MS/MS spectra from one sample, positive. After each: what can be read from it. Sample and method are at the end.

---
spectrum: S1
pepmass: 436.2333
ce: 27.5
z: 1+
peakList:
- {mz: 69.034, intensity: 27, annotation: "C4H5O+"}
- {mz: 70.066, intensity: 30, annotation: "C4H8N+"}
- {mz: 71.050, intensity: 36, annotation: "C4H7O+"}
- {mz: 80.050, intensity: 23, annotation: "C5H6N+"}
- {mz: 84.081, intensity: 19, annotation: "C5H10N+"}
- {mz: 94.066, intensity: 15, annotation: "C6H8N+"}
- {mz: 95.086, intensity: 29, annotation: "C7H11+"}
- {mz: 111.081, intensity: 78, annotation: "C7H11O+"}
- {mz: 122.097, intensity: 46, annotation: "C8H12N+"}
- {mz: 127.039, intensity: 21, annotation: "C6H7O3+"}
- {mz: 129.055, intensity: 31, annotation: "C6H9O3+"}
- {mz: 136.112, intensity: 53, annotation: "C9H14N+"}
- {mz: 150.091, intensity: 35, annotation: "C9H12NO+"}
- {mz: 152.107, intensity: 18, annotation: "C9H14NO+"}
- {mz: 164.143, intensity: 35, annotation: "C11H18N+"}
- {mz: 168.102, intensity: 30, annotation: "C9H14NO2+"}
- {mz: 182.118, intensity: 122, annotation: "C10H16NO2+"}
- {mz: 234.149, intensity: 36, annotation: "C14H20NO2+"}
- {mz: 262.179, intensity: 18}
- {mz: 308.186, intensity: 174, annotation: "C17H26NO4+ (C6H8O3 lost)"}
- {mz: 418.224, intensity: 80, annotation: "C23H32NO6+ (H2O lost)"}
- {mz: 436.235, intensity: 999, annotation: "precursor"}
Annotation: C23H34NO7+; most likely C23H33NO7 as [M+H]+. No structure assigned.
Candidates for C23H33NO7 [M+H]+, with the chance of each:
  protostemodiol, COc1c(C(=O)C(C)C2C(O)CCCN3C(C4CC(C)C(=O)O4)CCC23)oc(O)c1C: 29%
  none of these: 71%

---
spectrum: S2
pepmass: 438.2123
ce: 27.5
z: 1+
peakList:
- {mz: 70.066, intensity: 36}
- {mz: 79.055, intensity: 32}
- {mz: 84.081, intensity: 152}
- {mz: 85.029, intensity: 36}
- {mz: 91.055, intensity: 36}
- {mz: 95.086, intensity: 34}
- {mz: 103.054, intensity: 39}
- {mz: 105.070, intensity: 159, annotation: "C8H9+"}
- {mz: 121.065, intensity: 366, annotation: "C8H9O+"}
- {mz: 123.081, intensity: 58, annotation: "C8H11O+"}
- {mz: 135.081, intensity: 730, annotation: "C9H11O+"}
- {mz: 137.060, intensity: 60, annotation: "C8H9O2+"}
- {mz: 150.091, intensity: 34}
- {mz: 151.075, intensity: 804, annotation: "C9H11O2+"}
- {mz: 210.149, intensity: 46, annotation: "C12H20NO2+"}
- {mz: 220.133, intensity: 116, annotation: "C13H18NO2+"}
- {mz: 236.164, intensity: 223, annotation: "C14H22NO2+"}
- {mz: 241.123, intensity: 75, annotation: "C16H17O2+ (C6H15NO6 lost)"}
- {mz: 259.133, intensity: 999, annotation: "C16H19O3+ (C6H13NO5 lost)"}
- {mz: 260.137, intensity: 52}
- {mz: 308.185, intensity: 31}
Annotation: Composition C22H32NO8+; not identified further. Likely class: Stilbenes.

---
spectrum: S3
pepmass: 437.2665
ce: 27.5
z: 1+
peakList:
- {mz: 55.055, intensity: 222}
- {mz: 57.034, intensity: 106}
- {mz: 57.071, intensity: 93}
- {mz: 67.055, intensity: 163}
- {mz: 69.071, intensity: 280}
- {mz: 79.055, intensity: 96}
- {mz: 81.071, intensity: 201, annotation: "C6H9+"}
- {mz: 83.086, intensity: 213, annotation: "C6H11+"}
- {mz: 89.060, intensity: 141, annotation: "C4H9O2+"}
- {mz: 93.071, intensity: 89, annotation: "C7H9+"}
- {mz: 95.086, intensity: 217, annotation: "C7H11+"}
- {mz: 97.102, intensity: 137, annotation: "C7H13+"}
- {mz: 98.985, intensity: 472, annotation: "H4O4P+"}
- {mz: 109.102, intensity: 101, annotation: "C8H13+"}
- {mz: 121.102, intensity: 105, annotation: "C9H13+"}
- {mz: 133.086, intensity: 90, annotation: "C6H13O3+"}
- {mz: 155.010, intensity: 351, annotation: "C3H8O5P+"}
- {mz: 175.045, intensity: 176}
- {mz: 239.149, intensity: 140}
- {mz: 265.253, intensity: 137, annotation: "C18H33O+ (C3H9O6P lost)"}
- {mz: 321.227, intensity: 89}
- {mz: 339.289, intensity: 999, annotation: "C21H39O3+ (H3PO4 lost)"}
Annotation: C21H41O7P, [M+H]+: LPA 18:1 or an isomer (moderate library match). Belongs to lysophosphatidic acid.

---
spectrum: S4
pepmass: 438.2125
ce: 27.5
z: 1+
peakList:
- {mz: 69.034, intensity: 44, annotation: "C4H5O+"}
- {mz: 85.029, intensity: 131, annotation: "C4H5O2+"}
- {mz: 93.070, intensity: 75, annotation: "C7H9+"}
- {mz: 97.029, intensity: 43, annotation: "C5H5O2+"}
- {mz: 103.055, intensity: 57, annotation: "C8H7+"}
- {mz: 105.070, intensity: 95, annotation: "C8H9+"}
- {mz: 107.050, intensity: 53, annotation: "C7H7O+"}
- {mz: 121.065, intensity: 530, annotation: "C8H9O+"}
- {mz: 135.081, intensity: 43, annotation: "C9H11O+"}
- {mz: 150.068, intensity: 34}
- {mz: 151.075, intensity: 43, annotation: "C9H11O2+"}
- {mz: 165.091, intensity: 519, annotation: "C10H13O2+"}
- {mz: 259.133, intensity: 999, annotation: "C16H19O3+ (C6H13NO5 lost)"}
- {mz: 260.136, intensity: 47}
Annotation: C22H32NO8+; most likely C22H28O8 as [M+NH4]+. No structure assigned. Likely class: Stilbenes.
Candidates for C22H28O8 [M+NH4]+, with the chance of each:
  COc1cc(CCc2cccc(OC3OC(CO)C(O)C(O)C3O)c2)cc(OC)c1 (in silico): 6%
  COc1ccc(CCc2cccc(OC3OC(CO)C(O)C(O)C3O)c2)cc1OC: 6%
  none of these: 88%

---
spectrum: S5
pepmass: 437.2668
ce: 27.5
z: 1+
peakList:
- {mz: 55.055, intensity: 249, annotation: "C4H7+"}
- {mz: 57.034, intensity: 116, annotation: "C3H5O+"}
- {mz: 57.071, intensity: 102, annotation: "C4H9+"}
- {mz: 67.055, intensity: 178, annotation: "C5H7+"}
- {mz: 69.071, intensity: 311, annotation: "C5H9+"}
- {mz: 71.086, intensity: 73, annotation: "C5H11+"}
- {mz: 79.055, intensity: 90, annotation: "C6H7+"}
- {mz: 81.071, intensity: 228, annotation: "C6H9+"}
- {mz: 83.086, intensity: 236, annotation: "C6H11+"}
- {mz: 89.060, intensity: 74, annotation: "C4H9O2+"}
- {mz: 93.070, intensity: 96, annotation: "C7H9+"}
- {mz: 95.086, intensity: 205, annotation: "C7H11+"}
- {mz: 97.102, intensity: 126, annotation: "C7H13+"}
- {mz: 98.985, intensity: 512, annotation: "H4O4P+"}
- {mz: 107.086, intensity: 71, annotation: "C8H11+"}
- {mz: 109.102, intensity: 92, annotation: "C8H13+"}
- {mz: 121.102, intensity: 120, annotation: "C9H13+"}
- {mz: 135.117, intensity: 78, annotation: "C10H15+"}
- {mz: 155.010, intensity: 374, annotation: "C3H8O5P+"}
- {mz: 265.252, intensity: 146, annotation: "C18H33O+ (C3H9O6P lost)"}
- {mz: 339.289, intensity: 999, annotation: "C21H39O3+ (H3PO4 lost)"}
- {mz: 340.293, intensity: 81}
Annotation: C21H42O7P+; most likely C21H41O7P as [M+H]+. No structure assigned. Likely class: Glycerophospholipids.

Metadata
Species named by the depositors: Stemona japonica
Mass spectrometer: Q Exactive
Title: Reference metabolome of Stemona japonica, several tissues, redundant spectra removed
